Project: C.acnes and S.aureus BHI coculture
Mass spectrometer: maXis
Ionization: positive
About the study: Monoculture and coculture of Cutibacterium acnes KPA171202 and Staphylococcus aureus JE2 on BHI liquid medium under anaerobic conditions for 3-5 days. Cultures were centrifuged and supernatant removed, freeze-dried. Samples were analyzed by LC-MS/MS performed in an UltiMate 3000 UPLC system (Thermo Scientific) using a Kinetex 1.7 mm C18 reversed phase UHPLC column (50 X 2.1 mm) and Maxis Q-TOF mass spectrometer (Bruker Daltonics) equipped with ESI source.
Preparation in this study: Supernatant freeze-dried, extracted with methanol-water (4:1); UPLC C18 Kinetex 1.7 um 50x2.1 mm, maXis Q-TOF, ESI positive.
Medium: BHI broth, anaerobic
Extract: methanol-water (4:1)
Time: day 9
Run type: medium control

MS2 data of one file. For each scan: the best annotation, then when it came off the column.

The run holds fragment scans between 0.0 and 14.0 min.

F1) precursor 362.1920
215.1387|1000 "C10H19N2O3+";213.0858|593 "C9H13N2O4+";120.0650|554 "C4H10NO3+";231.0975|504 "C9H15N2O5+";189.0857|290 "C7H13N2O4+";130.0496|265 "C5H8NO3+";102.0539|238 "C4H8NO2+";129.1018|238 "C6H13N2O+";281.1483|209 "C14H21N2O4+ loss of CH7NO3";190.0903|191
F2) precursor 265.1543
120.0800|1000 "C8H10N+";166.0854|145 "C9H12NO2+ loss of C5H9NO";121.0823|116;103.0554|70;116.0692|69 "C5H10NO2+";110.0717|48;129.0997|23;131.0493|21;159.0908|20;146.0579|19
F3) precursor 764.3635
764.3636|1000 "precursor";244.1654|709 "C11H22N3O3+";700.3644|415;277.0844|402;488.2855|400;217.1325|374 "C13H17N2O+";701.3685|155;196.0601|135;521.2053|134 "C24H33N4O7S+";489.2879|130
F4) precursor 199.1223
199.1221|1000 "precursor";183.0911|205 "C12H11N2+ loss of CH4";184.0977|156 "C12H12N2+•";121.0759|87 "C7H9N2+ loss of C6H6";143.0724|67 "C10H9N+•";139.0860|66;129.0683|64;128.0616|55 "C10H8+•";167.0732|46;197.1100|38
F5) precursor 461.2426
229.1541|1000 "C11H21N2O3+";157.0961|340 "C7H13N2O2+";205.0999|213;230.1569|111;223.1543|85 "C11H19N4O+";183.1484|66 "C10H19N2O+";110.0703|51 "C5H8N3+";251.1502|50;158.0984|31;101.0701|28
F6) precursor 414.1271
141.1014|1000 "C7H13N2O+";159.1121|442 "C7H15N2O2+";148.0596|351 "C5H10NO4+";187.1071|199 "C8H15N2O3+";169.0967|154 "C8H13N2O2+";239.0776|140 "C7H16N2O5P+";130.0495|110 "C5H8NO3+";247.1299|104;142.1065|87;316.1505|73
F7) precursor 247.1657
124.0858|1000 "C6H10N3+";148.0864|361 "C8H10N3+ loss of C4H9N3";184.0587|109;130.0656|108;144.0675|90;165.1088|89;147.0557|81;200.1689|73;184.0398|63;145.1020|56
F8) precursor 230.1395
230.1400|1000 "precursor";124.0863|388 "C6H10N3+";148.0870|327 "C8H10N3+ loss of C4H6N2";149.0821|219 "C7H9N4+ loss of C5H7N";107.0595|157 "C6H7N2+";189.1129|142 "C10H13N4+ loss of C2H3N";172.0860|83 "C10H10N3+ loss of C2H6N2";190.1128|49;110.0604|42;173.0798|42
F9) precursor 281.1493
136.0752|1000 "C8H10NO+";119.0473|198;215.1372|133 "C10H19N2O3+ loss of C4H2O";169.1322|126 "C9H17N2O+";165.0536|109 "C9H9O3+";137.0779|96;120.0808|91 "C8H10N+";141.1004|87;113.1069|64 "C6H13N2+";182.0806|58 "C9H12NO3+ loss of C5H9NO"
F10) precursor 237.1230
120.0797|1000 "C8H10N+";121.0833|122;166.0857|106 "C9H12NO2+ loss of C3H5NO";103.0532|91 "C8H7+";110.0706|40;131.0496|28;167.0874|25;107.0491|23;175.1240|13;149.0582|13
F11) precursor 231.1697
116.0708|1000 "C5H10NO2+";129.1015|665 "C6H13N2O+";183.1461|206;130.1024|179;138.1282|155;152.1441|139;110.0703|133;132.1022|122 "C6H14NO2+ loss of C5H9NO";139.1304|120;141.0995|109
F12) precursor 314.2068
155.1175|1000 "C8H15N2O+";201.1230|770 "C9H17N2O3+";112.1110|239 "C7H14N+";120.0793|221 "C8H10N+";169.1331|209 "C9H17N2O+";98.0970|122 "C6H12N+";202.1281|94;156.1204|85;141.1380|67 "C8H17N2+";197.1310|55
F13) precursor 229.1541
184.1077|1000;159.0757|234 "C6H11N2O3+ loss of C5H10";139.0858|190 "C7H11N2O+ loss of C4H10O2";141.0645|176 "C6H9N2O2+ loss of C5H12O";229.1539|173 "precursor";212.1015|138;113.0697|110 "C5H9N2O+";185.1103|74;138.1013|65;110.0709|62
F14) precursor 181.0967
181.0963|1000 "precursor";125.0711|475 "C6H9N2O+ loss of C3H4O";163.1248|65;153.1012|49 "C8H13N2O+ loss of CO";110.0734|46;130.0637|35;98.0597|29 "C5H8NO+ loss of C4H5NO";126.0706|28;109.0723|27;121.0696|26
F15) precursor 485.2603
197.1278|1000 "C10H17N2O2+";243.1334|605 "C11H19N2O4+";132.1010|455 "C6H14NO2+";198.1310|106;244.1360|88;225.1229|58 "C11H17N2O3+";133.1036|34;141.0648|25;129.0647|25;229.1518|20
F16) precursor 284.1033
185.0709|1000 "C11H9N2O+ loss of C4H5NO2";167.0598|346 "C11H7N2+";238.0976|219;213.0656|169 "C12H9N2O2+ loss of C3H5NO";284.1000|79 "precursor";214.0686|66;168.0585|64;218.0670|53;239.1061|51;186.0593|44
F17) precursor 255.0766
227.0807|1000 "C13H11N2O2+ loss of CO";181.0749|589 "C12H9N2+ loss of C2H2O3";209.0699|275 "C13H9N2O+ loss of CH2O2";228.0845|189;182.0771|107;154.0652|83 "C11H8N+";255.0754|70 "precursor";210.0748|61;155.0657|25;209.1276|12
F18) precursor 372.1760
167.0810|1000 "C8H11N2O2+";195.0755|803 "C9H11N2O3+";197.1269|780 "C10H17N2O2+";132.1009|540 "C6H14NO2+";102.0553|523 "C4H8NO2+";243.1334|462 "C11H19N2O4+";213.0865|412 "C9H13N2O4+";130.0848|264 "C6H12NO2+";129.0648|225 "C5H9N2O2+";241.0806|202 "C10H13N2O5+"
F19) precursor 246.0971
154.0859|1000 "C8H12NO2+ loss of C2H4O4";182.0781|206;100.0384|179 "C4H6NO2+";101.0234|139 "C4H5O3+";200.0881|101;98.0594|75 "C5H8NO+";155.0879|73;130.0646|67 "C9H8N+";201.1070|63;144.0824|60
F20) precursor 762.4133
240.1343|1000 "C13H20O4+•";292.1303|981;239.1490|929 "C11H19N4O2+";257.1606|853 "C11H21N4O3+";762.4145|829 "precursor";420.1878|660;136.0750|458 "C8H10NO+";343.2334|439;215.1380|391 "C10H19N2O3+";181.0959|347 "C9H13N2O2+"

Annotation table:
F1 (362.1920): Likely formula C15H27N3O7 ([M+H]+, ion C15H28N3O7+). Retention 2.4 min.
F2 (265.1543): Likely formula C14H20N2O3 ([M+H]+, ion C14H21N2O3+). Likely class: Carboxylic acids and derivatives. Retention 4.0 min.
F3 (764.3635): Likely formula C35H53N7O10S ([M+H]+, ion C35H54N7O10S+). Retention 3.8 min.
F4 (199.1223): Likely formula C13H14N2 ([M+H]+, ion C13H15N2+). Retention 7.1 min.
Ranked candidates for C13H14N2 [M+H]+: 3-benzyl-2,5-dimethylpyrazine, Cc1cnc(C)c(Cc2ccccc2)n1, p=15% | 2-benzyl-3,5-dimethylpyrazine, Cc1cnc(Cc2ccccc2)c(C)n1, p=7% | 5-benzyl-2,3-dimethylpyrazine, Cc1ncc(Cc2ccccc2)nc1C, p=7% | none of these, p=71%
F5 (461.2426): Composition C20H37N4O6S+; not identified further. Retention 4.3 min.
F6 (414.1271): Likely formula C13H24N3O10P ([M+H]+, ion C13H25N3O10P+). Retention 2.8 min.
Ranked candidates for C13H24N3O10P [M+H]+: CC(C)C(NC(=O)C(N)COP(=O)(O)O)C(=O)NC(CCC(=O)O)C(=O)O (in silico), p=19% | none of these, p=81%
F7 (247.1657): Composition C12H19N6+; not identified further. Retention 9.3 min.
F8 (230.1395): Composition C12H16N5+; not identified further. Likely class: Diazines. Retention 13.1 min.
F9 (281.1493): Likely formula C14H20N2O4 ([M+H]+, ion C14H21N2O4+). Likely class: Carboxylic acids and derivatives. Retention 2.5 min.
Ranked candidates for C14H20N2O4 [M+H]+: 2-(5-aminopentanoylamino)-3-(4-hydroxyphenyl)propanoic acid, NCCCCC(=O)NC(Cc1ccc(O)cc1)C(=O)O, p=17% | Val-Tyr, CC(C)C(N)C(=O)NC(Cc1ccc(O)cc1)C(=O)O, p=9% | none of these, p=74%
F10 (237.1230): Likely formula C12H16N2O3 ([M+H]+, ion C12H17N2O3+). Retention 3.5 min.
Ranked candidates for C12H16N2O3 [M+H]+: 2-(ethylcarbamoylamino)-3-phenylpropanoic acid, CCNC(=O)NC(Cc1ccccc1)C(=O)O, p=14% | Ala-phe, CC(N)C(=O)NC(Cc1ccccc1)C(=O)O, p=11% | beta-Ala-Phe, NCCC(=O)NC(Cc1ccccc1)C(=O)O, p=5% | none of these, p=70%
F11 (231.1697): Likely formula C11H22N2O3 ([M+H]+, ion C11H23N2O3+). Likely class: Carboxylic acids and derivatives. Retention 3.7 min.
F12 (314.2068): Composition C15H28N3O4+; not identified further. Retention 4.5 min.
F13 (229.1541): Composition C11H21N2O3+; not identified further. Possibly formed in the source. Retention 2.4 min.
F14 (181.0967): Composition C9H13N2O2+; not identified further. Retention 2.9 min.
F15 (485.2603): Composition C22H37N4O8+; not identified further. Retention 5.0 min.
F16 (284.1033): Likely formula C15H13N3O3 ([M+H]+, ion C15H14N3O3+). Retention 8.2 min.
Ranked candidates for C15H13N3O3 [M+H]+: 2-(9H-pyrido[3,4-b]indole-3-carbonylamino)propanoic acid, CC(NC(=O)c1cc2c(cn1)[nH]c1ccccc12)C(=O)O, p=51% | CC(NC(=O)c1nccc2c1[nH]c1ccccc12)C(=O)O (in silico), p=8% | none of these, p=41%
F17 (255.0766): Likely formula C14H10N2O3 ([M+H]+, ion C14H11N2O3+). Retention 7.0 min.
Ranked candidates for C14H10N2O3 [M+H]+: 9H-Pyrido(3,4-b)indole-3-carboxylic acid, 1-acetyl-, CC(=O)c1nc(C(=O)O)cc2c1[nH]c1ccccc12, p=15% | O=C(O)c1cc2c([nH]c3ccccc32)c(C=CO)n1 (in silico), p=10% | none of these, p=75%
F18 (372.1760): Composition C16H26N3O7+; not identified further. Retention 5.0 min.
F19 (246.0971): Likely formula C10H15NO6 ([M+H]+, ion C10H16NO6+). Retention 5.9 min.
Ranked candidates for C10H15NO6 [M+H]+: CC(C)C(NC(=O)C(=O)CCC(=O)O)C(=O)O (in silico), p=15% | 2-formamido-3-oxo-2-propan-2-ylhexanedioic acid, CC(C)C(NC=O)(C(=O)O)C(=O)CCC(=O)O, p=6% | none of these, p=79%
F20 (762.4133): Likely formula C35H55N9O10 ([M+H]+, ion C35H56N9O10+). Likely class: Polypeptides. Retention 2.4 min.
Ranked candidates for C35H55N9O10 [M+H]+: CC(C)C(NC(=O)C1CCCN1C(=O)C(CCCCN)NC(=O)C(CCC(N)=O)NC(=O)C(CCC(N)=O)NC(=O)C(N)Cc1ccc(O)cc1)C(=O)O (in silico), p=21% | none of these, p=79%
